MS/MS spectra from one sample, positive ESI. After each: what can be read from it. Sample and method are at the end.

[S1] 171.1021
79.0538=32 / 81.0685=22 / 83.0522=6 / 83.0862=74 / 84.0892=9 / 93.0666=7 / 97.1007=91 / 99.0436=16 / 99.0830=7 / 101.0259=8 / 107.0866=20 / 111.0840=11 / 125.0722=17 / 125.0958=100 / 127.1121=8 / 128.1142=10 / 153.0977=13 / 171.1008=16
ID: Composition C9H15O3+; not identified further. RT = 181 s.
Chance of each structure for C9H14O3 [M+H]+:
  3-butyl-3-methyloxolane-2,5-dione, CCCCC1(C)CC(=O)OC1=O 0.06
  4-butyloxane-2,6-dione, CCCCC1CC(=O)OC(=O)C1 0.04
  something else 0.90
Peak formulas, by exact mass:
  171.1008: precursor
  127.1121: C8H15O+ (CO2 lost)
  125.0958: C8H13O+ (CH2O2 lost)
  107.0866: C8H11+ (CH2O2 + H2O lost)
  99.0436: C5H7O2+ (C4H8O lost)
  97.1007: C7H13+ (C2H2O3 lost)
  83.0862: C6H11+ (C3H4O3 lost)
  79.0538: C6H7+ (C3H8O3 lost)

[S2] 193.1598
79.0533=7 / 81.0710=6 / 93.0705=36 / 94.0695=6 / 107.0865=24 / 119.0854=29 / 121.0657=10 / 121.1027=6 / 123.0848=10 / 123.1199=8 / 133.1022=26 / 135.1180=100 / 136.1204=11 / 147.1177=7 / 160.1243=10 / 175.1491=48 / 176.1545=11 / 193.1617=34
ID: Composition C13H21O+; not identified further. RT = 206 s.
Peak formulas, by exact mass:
  193.1617: precursor
  175.1491: C13H19+ (H2O lost)
  147.1177: C11H15+ (C2H6O lost)
  135.1180: C10H15+ (C3H6O lost)
  133.1022: C10H13+ (C3H8O lost)
  121.0657: C8H9O+ (C5H12 lost)
  119.0854: C9H11+ (C4H10O lost)
  107.0865: C8H11+ (C5H10O lost)
  93.0705: C7H9+
  81.0710: C6H9+

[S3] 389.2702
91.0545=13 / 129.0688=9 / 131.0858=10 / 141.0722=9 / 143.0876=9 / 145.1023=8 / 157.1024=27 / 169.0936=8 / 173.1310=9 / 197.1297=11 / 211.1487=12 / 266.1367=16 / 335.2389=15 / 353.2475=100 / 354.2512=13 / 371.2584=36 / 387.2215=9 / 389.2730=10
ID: Composition C24H37O4+; not identified further. RT = 194 s.
Chance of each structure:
  7-Ketodeoxycholic acid, CC(CCC(=O)O)C1CCC2C3C(=O)CC4CC(O)CCC4(C)C3CC(O)C12C as [M+H-H2O]+ 0.07
  3,12-Diketocholanic acid, CC(CCC(=O)O)C1CCC2C3CCC4CC(=O)CCC4(C)C3CC(=O)C12C as [M+H]+ 0.05
  3beta,7alpha,12alpha-Trihydroxychol-5-en-24-oic Acid, CC(CCC(=O)O)C1CCC2C3C(O)C=C4CC(O)CCC4(C)C3CC(O)C12C as [M+H-H2O]+ 0.04
  CC(CCC(=O)O)C1CCC2C3C(O)C(O)C4CC(O)CCC4(C)C3CC(O)C12C as [M+H-2H2O]+ 0.04
  something else 0.80
Peak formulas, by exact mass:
  389.2730: precursor
  371.2584: C24H35O3+ (H2O lost)
  353.2475: C24H33O2+ (2 H2O lost)
  335.2389: C24H31O+ (3 H2O lost)
  211.1487: C16H19+
  157.1024: C12H13+
  145.1023: C11H13+
  131.0858: C10H11+
  91.0545: C7H7+

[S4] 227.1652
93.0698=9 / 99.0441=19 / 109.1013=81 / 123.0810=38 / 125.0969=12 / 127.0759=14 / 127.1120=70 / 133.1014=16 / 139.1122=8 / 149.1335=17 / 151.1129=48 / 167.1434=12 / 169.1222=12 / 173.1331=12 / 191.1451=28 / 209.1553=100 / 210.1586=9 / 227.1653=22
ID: C13H23O3+; most likely C13H22O3 as [M+H]+. No structure assigned. RT = 179 s.
Chance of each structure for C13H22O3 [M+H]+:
  6,6-dimethyl-2,5,10-undecanetrione, CC(=O)CCCC(C)(C)C(=O)CCC(C)=O 0.19
  something else 0.81
Peak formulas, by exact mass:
  227.1653: precursor
  209.1553: C13H21O2+ (H2O lost)
  173.1331: C13H17+ (3 H2O lost)
  169.1222: C10H17O2+ (C3H6O lost)
  167.1434: C11H19O+ (C2H4O2 lost)
  151.1129: C10H15O+ (C3H8O2 lost)
  149.1335: C11H17+ (C2H6O3 lost)
  139.1122: C9H15O+ (C4H8O2 lost)
  133.1014: C10H13+ (C3H10O3 lost)
  127.1120: C8H15O+
  127.0759: C7H11O2+
  125.0969: C8H13O+
  123.0810: C8H11O+
  109.1013: C8H13+
  99.0441: C5H7O2+
  93.0698: C7H9+

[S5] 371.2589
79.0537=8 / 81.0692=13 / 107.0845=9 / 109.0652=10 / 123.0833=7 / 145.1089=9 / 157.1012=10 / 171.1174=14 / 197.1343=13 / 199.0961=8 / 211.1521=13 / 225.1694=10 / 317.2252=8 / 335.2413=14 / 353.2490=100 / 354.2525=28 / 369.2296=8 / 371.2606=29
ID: Composition C24H35O3+; not identified further. RT = 194 s.
Peak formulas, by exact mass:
  371.2606: precursor
  353.2490: C24H33O2+ (H2O lost)
  197.1343: C15H17+
  171.1174: C13H15+
  157.1012: C12H13+
  109.0652: C7H9O+
  81.0692: C6H9+
  79.0537: C6H7+

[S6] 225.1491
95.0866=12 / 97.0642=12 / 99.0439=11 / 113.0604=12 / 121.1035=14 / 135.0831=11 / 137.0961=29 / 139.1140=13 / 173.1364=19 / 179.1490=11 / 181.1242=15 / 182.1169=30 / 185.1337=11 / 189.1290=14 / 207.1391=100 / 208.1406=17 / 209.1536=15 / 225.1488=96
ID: Composition C13H21O3+; not identified further. RT = 185 s.
Peak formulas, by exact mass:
  225.1488: precursor
  207.1391: C13H19O2+ (H2O lost)
  189.1290: C13H17O+ (2 H2O lost)
  137.0961: C9H13O+ (C4H8O2 lost)
  113.0604: C6H9O2+
  99.0439: C5H7O2+
  95.0866: C7H11+

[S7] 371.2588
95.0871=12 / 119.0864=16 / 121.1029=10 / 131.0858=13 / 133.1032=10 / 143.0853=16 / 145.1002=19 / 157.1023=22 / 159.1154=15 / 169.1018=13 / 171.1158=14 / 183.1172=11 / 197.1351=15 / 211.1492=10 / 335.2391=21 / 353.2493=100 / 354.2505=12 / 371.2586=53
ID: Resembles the [M+H-2H2O]+ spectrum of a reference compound (CC(CCC(=O)O)C1CCC2C3C(O)C(C)C4CC(O)CCC4(C)C3CC(O)C12C, m/z 387.2894); the precursor differs by -CH4. Ion formula C24H35O3+. The formula is firmer than the structure. Possibly an in-source product of S3. RT = 193 s.
Peak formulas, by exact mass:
  371.2586: precursor
  353.2493: C24H33O2+ (H2O lost)
  335.2391: C24H31O+ (2 H2O lost)
  211.1492: C16H19+
  183.1172: C14H15+
  169.1018: C13H13+
  157.1023: C12H13+
  143.0853: C11H11+
  131.0858: C10H11+
  119.0864: C9H11+

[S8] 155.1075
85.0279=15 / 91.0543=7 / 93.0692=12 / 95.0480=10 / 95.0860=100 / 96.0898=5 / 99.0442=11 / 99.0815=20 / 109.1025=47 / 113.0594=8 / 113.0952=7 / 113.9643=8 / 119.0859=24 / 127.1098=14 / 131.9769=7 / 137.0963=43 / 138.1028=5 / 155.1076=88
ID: Composition C9H15O2+; not identified further. RT = 202 s.
Peak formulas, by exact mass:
  155.1076: precursor
  137.0963: C9H13O+ (H2O lost)
  119.0859: C9H11+ (2 H2O lost)
  113.0594: C6H9O2+ (C3H6 lost)
  109.1025: C8H13+ (CH2O2 lost)
  99.0815: C6H11O+ (C3H4O lost)
  99.0442: C5H7O2+ (C4H8 lost)
  95.0860: C7H11+ (C2H4O2 lost)
  91.0543: C7H7+ (C2H8O2 lost)
  85.0279: C4H5O2+ (C5H10 lost)

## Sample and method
Species: Homo sapiens
MS platform: maXis
This injection: treatment: antibiotic use: Never; material: stool; extract: 90% ethanol; clinical group: rotavirus vaccine non-responder; cesarean delivery: No
Project: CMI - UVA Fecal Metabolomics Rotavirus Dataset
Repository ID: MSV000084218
